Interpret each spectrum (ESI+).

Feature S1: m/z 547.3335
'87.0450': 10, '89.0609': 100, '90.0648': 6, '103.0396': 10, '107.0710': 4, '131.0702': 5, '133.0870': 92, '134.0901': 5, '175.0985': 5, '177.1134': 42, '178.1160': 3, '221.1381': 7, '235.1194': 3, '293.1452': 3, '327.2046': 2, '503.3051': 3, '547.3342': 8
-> Composition C24H51O13+; not identified further. Confidence 0.99. Elutes at 2.5 min.
Peaks:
87.0450 = C4H7O2+
89.0609 = C4H9O2+
103.0396 = C4H7O3+
107.0710 = C4H11O3+
131.0702 = C6H11O3+
133.0870 = C6H13O3+
177.1134 = C8H17O4+
547.3342 = precursor

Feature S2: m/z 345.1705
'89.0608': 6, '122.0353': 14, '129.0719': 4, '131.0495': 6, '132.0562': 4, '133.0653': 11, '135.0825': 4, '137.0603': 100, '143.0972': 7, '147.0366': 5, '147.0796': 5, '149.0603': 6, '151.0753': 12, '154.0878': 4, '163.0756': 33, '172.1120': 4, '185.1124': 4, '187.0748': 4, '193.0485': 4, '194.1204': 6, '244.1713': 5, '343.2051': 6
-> Composition C20H25O5+; not identified further. Confidence 1.00. Elutes at 2.8 min.
Peaks:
131.0495 = C9H7O+
133.0653 = C9H9O+
137.0603 = C8H9O2+
149.0603 = C9H9O2+
151.0753 = C9H11O2+
163.0756 = C10H11O2+
Chance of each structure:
Secoisolariciresinol, COc1cc(CC(CO)C(CO)Cc2ccc(O)c(OC)c2)ccc1O as [M+H-H2O]+ (0.10)
3,4-Divanillyltetrahydrofuran, COc1cc(CC2COCC2Cc2ccc(O)c(OC)c2)ccc1O as [M+H]+ (0.09)
C=CCC1CC2(C(C)Cc3ccc(OC)c(O)c3)OCOC2=CC1=O as [M+H]+ (0.06)
other (0.75)

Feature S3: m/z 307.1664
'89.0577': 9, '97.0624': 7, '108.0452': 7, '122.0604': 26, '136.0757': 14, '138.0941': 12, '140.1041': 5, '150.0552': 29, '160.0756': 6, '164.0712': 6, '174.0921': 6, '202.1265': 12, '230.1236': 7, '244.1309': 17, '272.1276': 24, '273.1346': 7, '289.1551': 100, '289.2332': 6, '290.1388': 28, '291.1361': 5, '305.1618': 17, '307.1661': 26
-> Composition C16H23N2O4+; not identified further. Confidence 0.98. Elutes at 2.8 min.
Peaks:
108.0452 = C6H6NO+
122.0604 = C7H8NO+
136.0757 = C8H10NO+
150.0552 = C8H8NO2+
160.0756 = C10H10NO+
164.0712 = C9H10NO2+
174.0921 = C11H12NO+
289.1551 = C16H21N2O3+ (loss of H2O)
290.1388 = C16H20NO4+ (loss of NH3)
291.1361 = C15H19N2O4+ (loss of CH4)

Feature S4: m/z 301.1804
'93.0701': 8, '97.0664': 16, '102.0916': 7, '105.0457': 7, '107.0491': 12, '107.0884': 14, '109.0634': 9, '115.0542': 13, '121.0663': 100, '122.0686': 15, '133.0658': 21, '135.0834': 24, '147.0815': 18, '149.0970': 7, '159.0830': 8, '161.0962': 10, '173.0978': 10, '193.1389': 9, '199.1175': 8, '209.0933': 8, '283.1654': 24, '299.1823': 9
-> Composition C19H25O3+; not identified further. Confidence 1.00. Elutes at 2.8 min.
Peaks:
93.0701 = C7H9+
107.0491 = C7H7O+
115.0542 = C9H7+
121.0663 = C8H9O+
133.0658 = C9H9O+
147.0815 = C10H11O+
149.0970 = C10H13O+
161.0962 = C11H13O+
173.0978 = C12H13O+
Chance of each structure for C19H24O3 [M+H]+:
Testolactone, CC12CCC3C(CCC4=CC(=O)C=CC43C)C1CCC(=O)O2 (0.36)
9alpha-hydroxyandrosta-1,4-diene-3,17-dione, CC12CCC3(O)C(CCC4=CC(=O)C=CC43C)C1CCC2=O (0.16)
adrenosterone, CC12CC(=O)C3C(CCC4=CC(=O)CCC43C)C1CCC2=O (0.07)
CC12CCC3C(CCC4=CC(=O)C=CC43C)C1CC(=O)OC2 (0.06)
other (0.35)

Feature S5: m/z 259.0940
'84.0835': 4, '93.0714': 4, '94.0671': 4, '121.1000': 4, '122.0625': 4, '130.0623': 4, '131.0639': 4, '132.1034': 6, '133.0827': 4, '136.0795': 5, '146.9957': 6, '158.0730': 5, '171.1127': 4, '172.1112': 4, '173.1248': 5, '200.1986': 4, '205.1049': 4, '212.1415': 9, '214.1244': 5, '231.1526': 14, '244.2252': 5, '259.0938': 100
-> No confident match or formula. Elutes at 2.9 min.

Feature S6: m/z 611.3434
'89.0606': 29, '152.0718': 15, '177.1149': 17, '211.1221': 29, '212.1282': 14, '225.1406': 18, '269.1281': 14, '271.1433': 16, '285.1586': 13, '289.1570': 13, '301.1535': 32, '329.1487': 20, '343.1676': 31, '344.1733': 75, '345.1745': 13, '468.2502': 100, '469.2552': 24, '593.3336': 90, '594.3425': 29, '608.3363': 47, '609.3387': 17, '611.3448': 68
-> C33H47N4O7+; most likely C33H46N4O7 as [M+H]+. No structure assigned. Class: Tetrapyrroles and derivatives. Confidence 0.94. Elutes at 2.9 min.
Peaks:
152.0718 = C8H10NO2+
211.1221 = C11H17NO3+•
225.1406 = C15H17N2+
269.1281 = C13H19NO5+•
271.1433 = C13H21NO5+•
285.1586 = C14H23NO5+•
289.1570 = C16H21N2O3+
343.1676 = C19H23N2O4+
344.1733 = C16H26NO7+
468.2502 = C26H34N3O5+
593.3336 = C33H45N4O6+ (loss of H2O)
594.3425 = C33H46N4O6+•

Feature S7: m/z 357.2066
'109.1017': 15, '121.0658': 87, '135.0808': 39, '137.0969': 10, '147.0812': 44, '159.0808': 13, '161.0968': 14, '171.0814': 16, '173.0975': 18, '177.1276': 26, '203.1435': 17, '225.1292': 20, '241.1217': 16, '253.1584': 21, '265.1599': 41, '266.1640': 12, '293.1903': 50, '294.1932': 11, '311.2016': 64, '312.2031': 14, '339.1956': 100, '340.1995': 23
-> Composition C22H29O4+; not identified further. Class: Steroids and steroid derivatives. Confidence 1.00. Elutes at 3.1 min.
Peaks:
109.1017 = C8H13+
121.0658 = C8H9O+
135.0808 = C9H11O+
137.0969 = C9H13O+
147.0812 = C10H11O+
159.0808 = C11H11O+
161.0968 = C11H13O+
171.0814 = C12H11O+
173.0975 = C12H13O+
177.1276 = C12H17O+
203.1435 = C14H19O+
225.1292 = C16H17O+
265.1599 = C19H21O+ (loss of C3H8O3)
293.1903 = C21H25O+ (loss of CH2O2 + H2O)
311.2016 = C21H27O2+ (loss of CH2O2)
339.1956 = C22H27O3+ (loss of H2O)

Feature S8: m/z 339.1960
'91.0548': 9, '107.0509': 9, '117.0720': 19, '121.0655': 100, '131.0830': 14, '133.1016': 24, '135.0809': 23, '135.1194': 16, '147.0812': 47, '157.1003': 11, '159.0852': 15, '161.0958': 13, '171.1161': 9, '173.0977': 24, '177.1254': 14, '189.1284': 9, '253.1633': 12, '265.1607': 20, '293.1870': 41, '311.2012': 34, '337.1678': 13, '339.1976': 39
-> Composition C22H27O3+; not identified further. Confidence 0.99. Elutes at 3.1 min.
Peaks:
91.0548 = C7H7+
121.0655 = C8H9O+
133.1016 = C10H13+
135.0809 = C9H11O+
147.0812 = C10H11O+
173.0977 = C12H13O+
189.1284 = C13H17O+
265.1607 = C19H21O+ (loss of C3H6O2)
311.2012 = C21H27O2+ (loss of CO)
339.1976 = precursor
Chance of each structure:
CC1CC2C3CCC4=CC(=O)C=CC4(C)C3C=CC2(C)C1(O)C(=O)CO as [M+H-H2O]+ (0.21)
CC12C=CC(=O)C=C1CCC1C2C=CC2(C)C1CCC21CCC(=O)O1 as [M+H]+ (0.19)
CC1CC2C3CCC4=CC(=O)C=CC4(C)C34OC4CC2(C)C1C(=O)CO as [M+H-H2O]+ (0.03)
other (0.57)

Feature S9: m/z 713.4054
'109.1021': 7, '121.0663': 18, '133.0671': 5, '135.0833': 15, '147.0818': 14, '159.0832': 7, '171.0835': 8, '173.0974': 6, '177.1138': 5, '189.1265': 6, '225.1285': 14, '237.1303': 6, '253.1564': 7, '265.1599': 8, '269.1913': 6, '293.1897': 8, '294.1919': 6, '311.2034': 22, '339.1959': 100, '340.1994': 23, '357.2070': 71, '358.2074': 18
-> Composition C44H57O8+; not identified further. Confidence 0.94. Elutes at 3.1 min.
Peaks:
109.1021 = C8H13+
121.0663 = C8H9O+
147.0818 = C10H11O+
173.0974 = C12H13O+
225.1285 = C16H17O+
265.1599 = C19H21O+
269.1913 = C19H25O+
311.2034 = C21H27O2+
339.1959 = C22H27O3+
357.2070 = C22H29O4+

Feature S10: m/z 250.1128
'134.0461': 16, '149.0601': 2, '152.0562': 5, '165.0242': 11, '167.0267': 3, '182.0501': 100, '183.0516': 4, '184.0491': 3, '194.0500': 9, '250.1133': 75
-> C11H16N5S+; most likely C11H15N5S as [M+H]+. No structure assigned. Class: Imidazopyrimidines. Confidence 0.97. Elutes at 3.2 min.
Peaks:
134.0461 = C5H4N5+
165.0242 = C6H5N4S+ (loss of C5H11N)
182.0501 = C6H8N5S+ (loss of C5H8)
194.0500 = C7H8N5S+ (loss of C4H8)
250.1133 = precursor
Chance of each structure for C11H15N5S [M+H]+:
N-(3-methylbut-2-enyl)-2-methylsulfanyl-7H-purin-6-amine, CSc1nc(NCC=C(C)C)c2[nH]cnc2n1 (0.34)
other (0.66)

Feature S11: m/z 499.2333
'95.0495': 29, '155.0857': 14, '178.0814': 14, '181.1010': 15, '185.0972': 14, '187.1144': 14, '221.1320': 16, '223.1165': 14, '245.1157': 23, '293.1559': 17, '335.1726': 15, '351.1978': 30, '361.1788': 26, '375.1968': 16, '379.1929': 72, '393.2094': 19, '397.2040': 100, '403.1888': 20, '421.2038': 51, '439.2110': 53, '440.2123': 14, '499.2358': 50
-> Composition C28H35O8+; not identified further. Confidence 0.91. Elutes at 3.3 min.
Peaks:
95.0495 = C6H7O+
155.0857 = C12H11+
185.0972 = C13H13O+
293.1559 = C20H21O2+
335.1726 = C15H27O8+
351.1978 = C23H27O3+
375.1968 = C25H27O3+
379.1929 = C24H27O4+
393.2094 = C25H29O4+
397.2040 = C24H29O5+
421.2038 = C26H29O5+ (loss of C2H6O3)
499.2358 = precursor

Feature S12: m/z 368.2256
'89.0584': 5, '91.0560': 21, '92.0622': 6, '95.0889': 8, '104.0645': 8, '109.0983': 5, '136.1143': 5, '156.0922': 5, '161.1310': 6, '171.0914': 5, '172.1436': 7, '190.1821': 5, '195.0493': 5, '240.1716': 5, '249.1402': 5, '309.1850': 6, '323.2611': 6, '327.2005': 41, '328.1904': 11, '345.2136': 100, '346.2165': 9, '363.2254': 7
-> No confident match or formula. Elutes at 3.9 min.

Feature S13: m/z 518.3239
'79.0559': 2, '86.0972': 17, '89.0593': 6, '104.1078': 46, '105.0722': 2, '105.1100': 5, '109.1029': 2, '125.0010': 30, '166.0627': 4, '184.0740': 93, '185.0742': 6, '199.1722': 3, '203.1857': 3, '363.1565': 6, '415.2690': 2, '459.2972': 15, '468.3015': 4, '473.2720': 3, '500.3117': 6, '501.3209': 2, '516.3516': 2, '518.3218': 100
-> LPC 18:3, C26H48NO7P, [M+H]+; lysophosphatidylcholine by its class-specific fragments. Elutes at 4.2 min.
Peaks:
86.0972 = C5H12N+
104.1078 = C5H14NO+
125.0010 = C2H6O4P+
184.0740 = C5H15NO4P+
518.3218 = precursor

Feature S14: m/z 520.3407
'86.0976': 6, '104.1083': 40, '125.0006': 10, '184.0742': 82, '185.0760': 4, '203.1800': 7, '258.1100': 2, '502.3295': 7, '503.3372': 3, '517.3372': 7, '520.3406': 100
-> Fragments are those of a lysophosphatidylcholine. Mass fits LPC 18:2, C26H50NO7P, as [M+H]+. Elutes at 4.5 min.
Peaks:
86.0976 = C5H12N+
104.1083 = C5H14NO+
125.0006 = C2H6O4P+
184.0742 = C5H15NO4P+
203.1800 = C15H23+
502.3295 = C26H49NO6P+ (loss of H2O)

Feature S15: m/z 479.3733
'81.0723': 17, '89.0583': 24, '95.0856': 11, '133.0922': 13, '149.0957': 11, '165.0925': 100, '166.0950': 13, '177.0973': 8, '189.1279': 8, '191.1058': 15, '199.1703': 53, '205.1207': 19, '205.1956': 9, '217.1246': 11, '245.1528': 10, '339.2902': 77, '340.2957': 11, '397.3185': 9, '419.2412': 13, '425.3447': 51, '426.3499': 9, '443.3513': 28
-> Composition C29H51O5+; not identified further. Confidence 0.94. Elutes at 4.6 min.
Peaks:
95.0856 = C7H11+
165.0925 = C10H13O2+
189.1279 = C13H17O+
199.1703 = C12H23O2+
205.1956 = C15H25+
339.2902 = C21H39O3+
425.3447 = C29H45O2+ (loss of 3 H2O)

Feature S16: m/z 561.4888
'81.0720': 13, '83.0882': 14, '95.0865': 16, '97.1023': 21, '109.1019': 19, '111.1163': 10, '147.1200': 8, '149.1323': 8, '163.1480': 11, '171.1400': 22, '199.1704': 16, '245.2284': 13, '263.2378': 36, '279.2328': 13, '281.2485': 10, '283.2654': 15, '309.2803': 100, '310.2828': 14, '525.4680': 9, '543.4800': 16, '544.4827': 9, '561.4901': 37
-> Composition C36H65O4+; not identified further. Confidence 0.95. Elutes at 6.4 min.
Peaks:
95.0865 = C7H11+
97.1023 = C7H13+
109.1019 = C8H13+
149.1323 = C11H17+
163.1480 = C12H19+
199.1704 = C12H23O2+
245.2284 = C18H29+
263.2378 = C18H31O+
279.2328 = C18H31O2+
281.2485 = C18H33O2+
283.2654 = C18H35O2+
309.2803 = C20H37O2+
525.4680 = C36H61O2+ (loss of 2 H2O)
543.4800 = C36H63O3+ (loss of H2O)
561.4901 = precursor

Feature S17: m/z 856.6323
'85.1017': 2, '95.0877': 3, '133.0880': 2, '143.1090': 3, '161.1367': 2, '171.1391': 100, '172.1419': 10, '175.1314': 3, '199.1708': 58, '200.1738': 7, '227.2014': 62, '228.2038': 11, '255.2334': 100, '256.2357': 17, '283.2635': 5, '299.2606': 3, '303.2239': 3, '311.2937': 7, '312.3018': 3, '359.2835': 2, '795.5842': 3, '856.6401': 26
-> C44H90NO14+; most likely C44H86O14 as [M+NH4]+. No structure assigned. Confidence 0.96. Elutes at 7.2 min.
Peaks:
171.1391 = C10H19O2+
199.1708 = C12H23O2+
227.2014 = C14H27O2+
255.2334 = C16H31O2+
283.2635 = C18H35O2+
856.6401 = precursor
Chance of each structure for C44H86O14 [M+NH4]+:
CCCCCCCCCCCC(=O)OCCOCCOCCOCCOCCOCCOCCOCCOCCOCCOCCOC(=O)CCCCCCCCC (0.25)
CCCCCCCCCCCCCC(=O)OCCOCCOCCOCCOCCOCCOCCOCCOCCOCCOCCOC(=O)CCCCCCC (in silico) (0.16)
other (0.59)

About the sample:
Species: Homo sapiens
Instrument: maXis
Preparation in this study: Fecal swabs extracted in 90% ethanol with sonication, dried and resuspended; reverse-phase C18 UHPLC with water/acetonitrile and 0.1% formic acid, Bruker Impact HD qTOF, data-dependent MS/MS.
Material: feces (swab extract)
Extract: 90% ethanol
Data set: AMG 500 09202016
Repository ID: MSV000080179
